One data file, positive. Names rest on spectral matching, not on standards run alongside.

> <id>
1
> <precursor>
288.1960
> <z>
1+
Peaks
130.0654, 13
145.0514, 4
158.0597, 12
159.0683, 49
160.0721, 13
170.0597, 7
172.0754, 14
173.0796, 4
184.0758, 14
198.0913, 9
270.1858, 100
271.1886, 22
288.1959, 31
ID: Main product ions: 270.1858 C18H24NO+, 172.0754 C11H10NO+, 158.0597 C10H8NO+, 130.0654 C9H8N+. The ion is C18H26NO2+. (p = 1.00). It comes off at 760 s.

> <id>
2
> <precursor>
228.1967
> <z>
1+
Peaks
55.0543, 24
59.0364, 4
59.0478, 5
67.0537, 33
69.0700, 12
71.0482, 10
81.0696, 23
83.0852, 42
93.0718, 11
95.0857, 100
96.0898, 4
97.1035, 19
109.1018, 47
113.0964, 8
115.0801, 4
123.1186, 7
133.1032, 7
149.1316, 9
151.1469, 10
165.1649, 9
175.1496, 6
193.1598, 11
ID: Main product ions: 109.1018 C8H13+, 95.0857 C7H11+. The ion is C13H26NO2+. (p = 1.00). It comes off at 758 s.

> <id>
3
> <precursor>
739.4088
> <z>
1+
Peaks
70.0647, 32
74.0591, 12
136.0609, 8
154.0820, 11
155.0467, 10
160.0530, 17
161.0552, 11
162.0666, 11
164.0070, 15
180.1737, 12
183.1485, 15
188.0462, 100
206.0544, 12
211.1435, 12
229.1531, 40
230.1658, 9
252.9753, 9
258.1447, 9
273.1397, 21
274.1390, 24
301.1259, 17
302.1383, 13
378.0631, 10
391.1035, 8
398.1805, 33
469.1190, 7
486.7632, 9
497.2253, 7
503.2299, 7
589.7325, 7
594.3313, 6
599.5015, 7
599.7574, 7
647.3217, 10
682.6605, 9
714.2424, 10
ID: Main product ions: 161.0552 C5H9N2O4+, 155.0467 C3H8FN2O4+, 154.0820 C3H12N3O4+, 70.0647 C4H8N+. C41H52FN8O4+ fits the precursor and fragments; [M+H]+ of C41H51FN8O4. Structure not assigned. It comes off at 769 s.

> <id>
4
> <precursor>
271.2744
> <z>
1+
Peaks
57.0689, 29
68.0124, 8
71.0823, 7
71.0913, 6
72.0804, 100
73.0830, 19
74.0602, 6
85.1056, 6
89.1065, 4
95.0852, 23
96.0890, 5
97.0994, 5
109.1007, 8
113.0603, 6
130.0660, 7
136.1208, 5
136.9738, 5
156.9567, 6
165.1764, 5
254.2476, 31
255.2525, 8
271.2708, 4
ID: Main product ions: 254.2476 C16H32NO+, 95.0852 C7H11+, 72.0804 C4H10N+. Ion C16H35N2O+, likely [M+H]+ of C16H34N2O; structure open. (p = 0.94). It comes off at 761 s.
Ranked candidates for C16H34N2O [M+H]+: putrescine-C12:0, CCCCCCCCCCCC(=O)NCCCCN 0.30; other 0.70

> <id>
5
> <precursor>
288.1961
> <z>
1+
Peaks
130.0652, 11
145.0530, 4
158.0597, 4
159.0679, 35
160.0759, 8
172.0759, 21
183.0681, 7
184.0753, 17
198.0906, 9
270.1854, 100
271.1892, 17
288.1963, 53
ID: Assigned ions: 270.1854 C18H24NO+, 172.0759 C11H10NO+, 160.0759 C10H10NO+, 130.0652 C9H8N+. The ion is C18H26NO2+. (p = 1.00). It comes off at 761 s.

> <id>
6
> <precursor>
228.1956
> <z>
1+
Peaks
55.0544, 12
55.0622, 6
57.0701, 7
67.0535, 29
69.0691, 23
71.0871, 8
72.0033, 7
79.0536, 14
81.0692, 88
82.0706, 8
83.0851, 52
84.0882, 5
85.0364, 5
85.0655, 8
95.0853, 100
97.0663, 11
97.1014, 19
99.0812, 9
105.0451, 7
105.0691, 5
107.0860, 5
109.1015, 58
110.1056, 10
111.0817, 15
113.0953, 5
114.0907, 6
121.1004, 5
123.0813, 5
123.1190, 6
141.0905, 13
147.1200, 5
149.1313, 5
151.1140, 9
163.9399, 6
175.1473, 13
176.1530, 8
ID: Main product ions: 109.1015 C8H13+, 95.0853 C7H11+, 81.0692 C6H9+. The ion is C13H26NO2+. (p = 1.00). It comes off at 759 s.

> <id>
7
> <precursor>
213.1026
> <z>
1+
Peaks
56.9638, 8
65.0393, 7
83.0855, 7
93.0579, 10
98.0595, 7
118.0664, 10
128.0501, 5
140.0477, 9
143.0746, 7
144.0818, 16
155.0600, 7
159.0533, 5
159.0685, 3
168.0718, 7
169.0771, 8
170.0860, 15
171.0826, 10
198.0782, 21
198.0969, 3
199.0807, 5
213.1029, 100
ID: Fragment formulas: 169.0771 C11H9N2+, 144.0818 C10H10N+, 98.0595 C5H8NO+, 65.0393 C5H5+. Ion C13H13N2O+, likely [M+H]+ of C13H12N2O; structure open. (p = 0.94). It comes off at 770 s.
Ranked candidates for C13H12N2O [M+H]+: Harmine, COc1ccc2c(c1)[nH]c1c(C)nccc12 0.39; 6-Methoxyharman, COc1ccc2[nH]c3c(C)nccc3c2c1 0.09; other 0.52

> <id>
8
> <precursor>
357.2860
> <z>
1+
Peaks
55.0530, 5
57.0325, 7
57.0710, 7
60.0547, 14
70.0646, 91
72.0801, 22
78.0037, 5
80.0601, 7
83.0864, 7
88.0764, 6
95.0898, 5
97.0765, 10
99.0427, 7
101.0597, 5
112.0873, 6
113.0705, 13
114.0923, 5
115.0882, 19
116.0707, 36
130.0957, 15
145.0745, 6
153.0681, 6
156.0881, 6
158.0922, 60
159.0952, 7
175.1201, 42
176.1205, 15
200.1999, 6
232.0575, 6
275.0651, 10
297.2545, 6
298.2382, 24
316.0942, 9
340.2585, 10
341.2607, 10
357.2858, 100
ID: Fragments: 158.0922 C6H12N3O2+, 70.0646 C4H8N+. Tentative: Arg-C12:0 (C18H36N4O3, [M+H]+), C(CCCCCC)CCCCC(=O)NC(CCCN=C(N)N)C(=O)O, or a close isomer. Chain, branch and double-bond positions are not determined. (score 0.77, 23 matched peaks). It comes off at 756 s.

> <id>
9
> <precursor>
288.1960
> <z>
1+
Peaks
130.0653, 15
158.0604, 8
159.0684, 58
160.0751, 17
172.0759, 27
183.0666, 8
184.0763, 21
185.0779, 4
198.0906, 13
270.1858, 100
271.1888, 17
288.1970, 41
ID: Peaks explained: 270.1858 C18H24NO+, 172.0759 C11H10NO+, 160.0751 C10H10NO+, 158.0604 C10H8NO+, 130.0653 C9H8N+. The ion is C18H26NO2+. Class: Quinolines and derivatives. (p = 1.00). It comes off at 761 s.

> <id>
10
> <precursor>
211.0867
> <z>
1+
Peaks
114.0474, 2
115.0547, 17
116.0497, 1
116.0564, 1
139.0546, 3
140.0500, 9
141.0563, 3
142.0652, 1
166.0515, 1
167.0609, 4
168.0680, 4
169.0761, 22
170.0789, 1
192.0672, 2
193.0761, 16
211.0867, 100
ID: Peaks explained: 169.0761 C11H9N2+, 115.0547 C9H7+. The ion is C13H11N2O+. (p = 1.00). It comes off at 743 s.

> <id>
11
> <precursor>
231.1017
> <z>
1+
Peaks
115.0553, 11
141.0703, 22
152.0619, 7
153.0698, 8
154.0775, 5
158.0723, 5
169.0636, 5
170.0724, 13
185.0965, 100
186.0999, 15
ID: Fragment formulas: 185.0965 C13H13O+, 153.0698 C12H9+, 141.0703 C11H9+. Ion C14H15O3+, likely [M+H]+ of C14H14O3; structure open. (p = 1.00). It comes off at 754 s.

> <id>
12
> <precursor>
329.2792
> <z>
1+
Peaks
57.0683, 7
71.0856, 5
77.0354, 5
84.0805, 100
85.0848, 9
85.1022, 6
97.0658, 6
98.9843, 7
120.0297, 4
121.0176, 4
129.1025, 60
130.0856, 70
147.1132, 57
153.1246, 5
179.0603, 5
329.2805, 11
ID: Fragments: 130.0856 C6H12NO2+, 129.1025 C6H13N2O+, 84.0805 C5H10N+. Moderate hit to Lys-C12:0, CCCCCCCCCCCC(=O)NC(CCCCN)C(=O)O; C18H36N2O3 as [M+H]+. The formula is firmer than the structure. The spectrum does not place double bonds or branches. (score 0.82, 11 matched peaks). It comes off at 744 s.

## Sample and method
Sample origin: Pseudomonas aeruginosa
Acquired on: timsTOF Pro
Study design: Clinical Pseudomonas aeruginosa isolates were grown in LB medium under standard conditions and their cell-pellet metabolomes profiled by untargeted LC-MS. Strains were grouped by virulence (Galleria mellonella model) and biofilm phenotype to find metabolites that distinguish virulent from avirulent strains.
Time: grown to OD600 about 2
Strain: isolate CH2860
Extract: methanol
Method: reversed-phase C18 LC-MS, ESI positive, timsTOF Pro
Material: bacterial cell pellet
Medium: LB medium
Project: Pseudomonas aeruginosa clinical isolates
